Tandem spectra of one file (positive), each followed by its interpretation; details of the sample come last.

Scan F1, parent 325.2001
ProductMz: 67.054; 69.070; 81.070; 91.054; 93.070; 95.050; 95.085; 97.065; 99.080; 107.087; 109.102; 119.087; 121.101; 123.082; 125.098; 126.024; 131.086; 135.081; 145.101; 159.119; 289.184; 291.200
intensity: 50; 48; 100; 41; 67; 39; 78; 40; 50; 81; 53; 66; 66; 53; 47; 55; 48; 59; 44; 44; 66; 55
Composition C18H29O5+; not identified further. Estimated probability 1.00. Retention 3.0 min.
Peak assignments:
m/z 145.101 C11H13+ (C7H16O5 lost)
m/z 135.081 C9H11O+ (C9H18O4 lost)
m/z 131.086 C10H11+ (C8H18O5 lost)
m/z 121.101 C9H13+
m/z 99.080 C6H11O+
m/z 97.065 C6H9O+
m/z 95.085 C7H11+
m/z 95.050 C6H7O+
m/z 93.070 C7H9+
m/z 91.054 C7H7+
m/z 81.070 C6H9+
m/z 69.070 C5H9+
m/z 67.054 C5H7+

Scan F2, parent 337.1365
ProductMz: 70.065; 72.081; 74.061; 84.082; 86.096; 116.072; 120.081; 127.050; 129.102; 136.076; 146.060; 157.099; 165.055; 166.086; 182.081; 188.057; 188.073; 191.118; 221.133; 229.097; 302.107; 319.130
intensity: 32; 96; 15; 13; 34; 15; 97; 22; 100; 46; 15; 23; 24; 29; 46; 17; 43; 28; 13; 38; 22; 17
Composition C14H22N2NaO6+; not identified further. This ion alone may not settle the call. Estimated probability 0.91. Retention 1.2 min.
Peak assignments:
m/z 229.097 C13H13N2O2+ (CH9NaO4 lost)
m/z 191.118 C11H15N2O+ (C3H7NaO5 lost)
m/z 182.081 C9H12NO3+ (C5H10NNaO3 lost)
m/z 166.086 C9H12NO2+ (C5H10NNaO4 lost)
m/z 165.055 C9H9O3+ (C5H13N2NaO3 lost)
m/z 146.060 C9H8NO+ (C5H14NNaO5 lost)
m/z 136.076 C8H10NO+
m/z 129.102 C6H13N2O+
m/z 127.050 C5H7N2O2+
m/z 120.081 C8H10N+
m/z 86.096 C5H12N+
m/z 84.082 C5H10N+
m/z 74.061 C3H8NO+
m/z 72.081 C4H10N+
m/z 70.065 C4H8N+

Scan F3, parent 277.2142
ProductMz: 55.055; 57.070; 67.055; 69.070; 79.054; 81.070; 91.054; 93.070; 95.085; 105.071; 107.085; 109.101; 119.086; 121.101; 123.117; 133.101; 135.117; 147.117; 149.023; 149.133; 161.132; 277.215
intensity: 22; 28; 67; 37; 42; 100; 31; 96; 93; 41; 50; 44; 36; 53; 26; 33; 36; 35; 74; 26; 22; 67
Composition C16H30NaO2+; not identified further. This ion alone may not settle the call. Estimated probability 0.95. Retention 5.2 min.
Peak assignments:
m/z 277.215 C16H30NaO2+ (precursor)
m/z 149.133 C11H17+ (C5H13NaO2 lost)
m/z 147.117 C11H15+ (C5H15NaO2 lost)
m/z 135.117 C10H15+ (C6H15NaO2 lost)
m/z 133.101 C10H13+ (C6H17NaO2 lost)
m/z 123.117 C9H15+ (C7H15NaO2 lost)
m/z 121.101 C9H13+ (C7H17NaO2 lost)
m/z 119.086 C9H11+ (C7H19NaO2 lost)
m/z 109.101 C8H13+ (C8H17NaO2 lost)
m/z 107.085 C8H11+ (C8H19NaO2 lost)
m/z 95.085 C7H11+ (C9H19NaO2 lost)
m/z 93.070 C7H9+ (C9H21NaO2 lost)
m/z 91.054 C7H7+ (C9H23NaO2 lost)
m/z 81.070 C6H9+ (C10H21NaO2 lost)
m/z 79.054 C6H7+ (C10H23NaO2 lost)
m/z 69.070 C5H9+
m/z 67.055 C5H7+
m/z 57.070 C4H9+
m/z 55.055 C4H7+

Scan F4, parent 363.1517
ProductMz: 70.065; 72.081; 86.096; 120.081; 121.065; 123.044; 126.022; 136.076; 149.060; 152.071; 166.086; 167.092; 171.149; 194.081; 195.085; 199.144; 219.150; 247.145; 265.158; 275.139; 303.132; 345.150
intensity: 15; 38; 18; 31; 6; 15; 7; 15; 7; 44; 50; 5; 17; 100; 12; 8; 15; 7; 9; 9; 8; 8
Likely formula C18H22N2O6 ([M+H]+, ion C18H23N2O6+). Estimated probability 0.92. Retention 2.5 min.
Peak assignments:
m/z 303.132 C16H19N2O4+ (C2H4O2 lost)
m/z 275.139 C15H19N2O3+ (C3H4O3 lost)
m/z 247.145 C14H19N2O2+ (C4H4O4 lost)
m/z 219.150 C13H19N2O+ (C5H4O5 lost)
m/z 199.144 C10H19N2O2+ (C8H4O4 lost)
m/z 194.081 C10H12NO3+ (C8H11NO3 lost)
m/z 166.086 C9H12NO2+ (C9H11NO4 lost)
m/z 152.071 C8H10NO2+
m/z 149.060 C9H9O2+
m/z 136.076 C8H10NO+
m/z 123.044 C7H7O2+
m/z 121.065 C8H9O+
m/z 120.081 C8H10N+
m/z 86.096 C5H12N+
m/z 72.081 C4H10N+
m/z 70.065 C4H8N+

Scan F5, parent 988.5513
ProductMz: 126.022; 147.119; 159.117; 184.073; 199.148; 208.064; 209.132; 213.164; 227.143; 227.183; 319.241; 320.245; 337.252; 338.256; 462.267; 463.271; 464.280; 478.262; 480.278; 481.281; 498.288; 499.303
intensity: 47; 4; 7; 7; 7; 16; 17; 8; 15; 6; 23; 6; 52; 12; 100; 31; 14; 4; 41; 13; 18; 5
Not annotated. Retention 5.1 min.

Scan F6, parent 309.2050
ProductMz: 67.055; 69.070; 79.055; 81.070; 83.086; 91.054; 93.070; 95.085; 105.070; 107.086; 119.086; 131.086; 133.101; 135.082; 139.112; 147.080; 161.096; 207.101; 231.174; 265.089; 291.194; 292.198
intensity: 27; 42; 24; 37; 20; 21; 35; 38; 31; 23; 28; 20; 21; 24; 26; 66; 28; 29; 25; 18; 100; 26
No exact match. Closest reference: FA 18:2;O3 ([M+H-H2O]+ 311.2217), shifted by -2.0157 (-H2). Ion formula C18H29O4+. The scaffold is a hypothesis. Retention 3.1 min.
Peak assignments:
m/z 291.194 C18H27O3+ (H2O lost)
m/z 161.096 C11H13O+ (C7H16O3 lost)
m/z 147.080 C10H11O+ (C8H18O3 lost)
m/z 133.101 C10H13+ (C8H16O4 lost)
m/z 131.086 C10H11+ (C8H18O4 lost)
m/z 119.086 C9H11+ (C9H18O4 lost)
m/z 107.086 C8H11+
m/z 105.070 C8H9+
m/z 95.085 C7H11+
m/z 93.070 C7H9+
m/z 91.054 C7H7+
m/z 83.086 C6H11+
m/z 81.070 C6H9+
m/z 79.055 C6H7+
m/z 69.070 C5H9+
m/z 67.055 C5H7+

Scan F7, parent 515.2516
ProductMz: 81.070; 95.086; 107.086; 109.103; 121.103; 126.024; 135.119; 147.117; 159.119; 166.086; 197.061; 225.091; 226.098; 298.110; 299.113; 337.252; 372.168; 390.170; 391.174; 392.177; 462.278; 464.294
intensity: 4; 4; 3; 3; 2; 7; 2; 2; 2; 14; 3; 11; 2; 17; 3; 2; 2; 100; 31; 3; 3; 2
Level 4: C32H32F2N2O2 | [M+H]+. Retention 4.7 min.
Peak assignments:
m/z 390.170 C27H22N2O+•
m/z 225.091 C15H13O2+
m/z 166.086 C9H12NO2+
m/z 95.086 C7H11+
m/z 81.070 C6H9+

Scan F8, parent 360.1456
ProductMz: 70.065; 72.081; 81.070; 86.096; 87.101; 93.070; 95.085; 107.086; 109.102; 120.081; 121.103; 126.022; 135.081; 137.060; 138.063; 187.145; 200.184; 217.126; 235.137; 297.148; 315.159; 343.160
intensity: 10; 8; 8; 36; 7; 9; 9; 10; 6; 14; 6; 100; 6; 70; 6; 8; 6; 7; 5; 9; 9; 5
Likely formula C16H25NO6S ([M+H]+, ion C16H26NO6S+). Estimated probability 0.93. Retention 2.8 min.
Possible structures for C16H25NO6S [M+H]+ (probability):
0.19 COc1cc(CCCCCCC(=O)NCCS(=O)(=O)O)ccc1O (in silico)
0.81 other
Peak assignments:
m/z 235.137 C11H23O3S+ (C5H3NO3 lost)
m/z 217.126 C11H21O2S+ (C5H5NO4 lost)
m/z 137.060 C8H9O2+
m/z 135.081 C9H11O+
m/z 126.022 C2H8NO3S+
m/z 120.081 C8H10N+
m/z 109.102 C8H13+
m/z 107.086 C8H11+
m/z 95.085 C7H11+
m/z 93.070 C7H9+
m/z 86.096 C5H12N+
m/z 81.070 C6H9+
m/z 72.081 C4H10N+
m/z 70.065 C4H8N+

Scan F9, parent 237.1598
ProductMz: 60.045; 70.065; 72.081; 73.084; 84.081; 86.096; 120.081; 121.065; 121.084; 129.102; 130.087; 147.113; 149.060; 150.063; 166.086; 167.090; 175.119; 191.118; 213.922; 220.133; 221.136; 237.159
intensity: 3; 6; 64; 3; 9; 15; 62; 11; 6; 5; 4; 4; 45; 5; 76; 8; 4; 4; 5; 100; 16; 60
Likely formula C13H20N2O2 ([M+H]+, ion C13H21N2O2+). Estimated probability 0.97. Retention 1.1 min.
Possible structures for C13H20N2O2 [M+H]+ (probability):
0.19 N-(4-aminobutyl)-3-(2-hydroxyphenyl)propanamide, NCCCCNC(=O)CCc1ccccc1O
0.18 N-(4-aminobutyl)-3-(4-hydroxyphenyl)propanimidic acid, NCCCCNC(=O)CCc1ccc(O)cc1
0.63 other
Peak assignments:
m/z 237.159 C13H21N2O2+ (precursor)
m/z 220.133 C13H18NO2+ (NH3 lost)
m/z 166.086 C9H12NO2+ (C4H9N lost)
m/z 149.060 C9H9O2+ (C4H12N2 lost)
m/z 129.102 C6H13N2O+ (C7H8O lost)
m/z 121.065 C8H9O+ (C5H12N2O lost)
m/z 120.081 C8H10N+ (C5H11NO2 lost)
m/z 86.096 C5H12N+ (C8H9NO2 lost)
m/z 84.081 C5H10N+ (C8H11NO2 lost)
m/z 72.081 C4H10N+ (C9H11NO2 lost)
m/z 70.065 C4H8N+ (C9H13NO2 lost)

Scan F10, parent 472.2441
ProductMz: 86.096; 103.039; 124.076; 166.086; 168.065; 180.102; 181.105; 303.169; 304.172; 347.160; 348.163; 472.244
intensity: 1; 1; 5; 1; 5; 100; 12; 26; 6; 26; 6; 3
Unassigned. Retention 3.3 min.

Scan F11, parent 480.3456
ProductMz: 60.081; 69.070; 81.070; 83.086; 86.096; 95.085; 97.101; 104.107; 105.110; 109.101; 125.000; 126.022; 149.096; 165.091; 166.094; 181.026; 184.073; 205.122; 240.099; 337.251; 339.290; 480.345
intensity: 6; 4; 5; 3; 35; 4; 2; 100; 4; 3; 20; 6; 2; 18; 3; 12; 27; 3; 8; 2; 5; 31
Likely formula C24H50NO6P ([M+H]+, ion C24H51NO6P+). Class: Glycerophospholipids. Estimated probability 0.92. Retention 5.3 min.
Peak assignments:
m/z 480.345 C24H51NO6P+ (precursor)
m/z 339.290 C21H39O3+ (C3H12NO3P lost)
m/z 240.099 C8H19NO5P+
m/z 184.073 C5H15NO4P+
m/z 181.026 C5H10O5P+
m/z 165.091 C10H13O2+
m/z 125.000 C2H6O4P+
m/z 104.107 C5H14NO+
m/z 95.085 C7H11+
m/z 86.096 C5H12N+
m/z 81.070 C6H9+
m/z 60.081 C3H10N+

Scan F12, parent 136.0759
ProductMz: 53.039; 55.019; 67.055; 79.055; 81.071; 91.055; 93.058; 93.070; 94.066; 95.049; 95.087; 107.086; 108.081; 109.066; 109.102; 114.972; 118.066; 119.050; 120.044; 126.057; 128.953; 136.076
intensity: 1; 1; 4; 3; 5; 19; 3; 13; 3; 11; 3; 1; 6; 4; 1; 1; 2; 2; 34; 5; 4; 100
Composition C8H10NO+; not identified further. Estimated probability 1.00. Retention 2.4 min.
Peak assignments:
m/z 136.076 C8H10NO+ (precursor)
m/z 120.044 C7H6NO+ (CH4 lost)
m/z 119.050 C8H7O+ (NH3 lost)
m/z 118.066 C8H8N+ (H2O lost)
m/z 108.081 C7H10N+ (CO lost)
m/z 95.049 C6H7O+ (C2H3N lost)
m/z 94.066 C6H8N+ (C2H2O lost)
m/z 93.070 C7H9+ (HNCO lost)
m/z 91.055 C7H7+ (CH3NO lost)
m/z 81.071 C6H9+ (C2HNO lost)
m/z 79.055 C6H7+ (C2H3NO lost)
m/z 67.055 C5H7+ (C3H3NO lost)

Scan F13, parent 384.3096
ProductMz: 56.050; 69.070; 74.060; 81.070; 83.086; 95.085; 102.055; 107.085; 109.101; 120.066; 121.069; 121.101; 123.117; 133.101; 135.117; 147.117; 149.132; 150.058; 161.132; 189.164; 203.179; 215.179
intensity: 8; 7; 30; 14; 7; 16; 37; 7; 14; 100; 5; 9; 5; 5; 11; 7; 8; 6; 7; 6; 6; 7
Tentative: FA 18:1 amide of threonine (C22H41NO4, [M+H]+). The isomer FA 18:1 amide of homoserine fits about as well. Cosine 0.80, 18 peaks. Retention 5.6 min.
Peak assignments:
m/z 149.132 C11H17+
m/z 135.117 C10H15+
m/z 123.117 C9H15+
m/z 121.101 C9H13+
m/z 120.066 C4H10NO3+
m/z 109.101 C8H13+
m/z 107.085 C8H11+
m/z 102.055 C4H8NO2+
m/z 95.085 C7H11+
m/z 83.086 C6H11+
m/z 81.070 C6H9+
m/z 74.060 C3H8NO+
m/z 69.070 C5H9+
m/z 56.050 C3H6N+

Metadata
Source: Mus musculus
MS platform: Q-Exactive
Preparation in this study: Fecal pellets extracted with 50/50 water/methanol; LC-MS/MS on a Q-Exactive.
Latitude and longitude as deposited: 32.84 N, 117.26 W
Medium: high-fat diet
Extract: 50/50 water/methanol
Time: collection 6
Genotype: LDLR knockout
Treatment: intermittent hypoxia (IHH)
Dose: 6 weeks
Setting: In chamber
Material: feces
Cage: 5
Data set: Mouse Fecal Metabolites
Keywords: Mouse, Fecal, Feces
